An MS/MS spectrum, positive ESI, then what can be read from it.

{"Title": "F1", "PrecursorMz": 811.6680, "ChargeState": "1+", "mz_values": [461.2295,341.3092,288.1311,247.1008,240.1001,233.1654,227.0993,215.1464,201.1308,194.1225,186.1190,186.0643,185.0789,184.0732,171.0766,169.1247,159.0938,148.9881,147.0407,136.0745,130.0645,125.1289,121.0859,120.0789,119.0257,110.0706,103.0515,101.0577], "intensity_values": [3,4,4,4,4,5,4,4,4,3,3,3,14,100,4,3,7,3,4,16,6,3,5,5,3,5,4,4], "ann": ["","","","","","","","","","","","","","","","","","","","C8H10NO+","C9H8N+","","C5H13O3+","","","","",""]}
ID: sphingomyelin; SM 42:3;O2; C47H91N2O6P; [M+H]+. Only the total of carbons and double bonds is known. RT 367 s.

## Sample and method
Instrument: maXis
Study design: Mouse liver extracts from antibiotic-treated mice that were gavaged with bile acids (glycocholic, taurocholic and amino acid-conjugated cholic acids). The study looks at bile acid conjugates in the liver.
Sample: run type: blank
Data set: Antibiotic Mice Liver data
Keywords: Antibiotics, Gavage, Bile acids
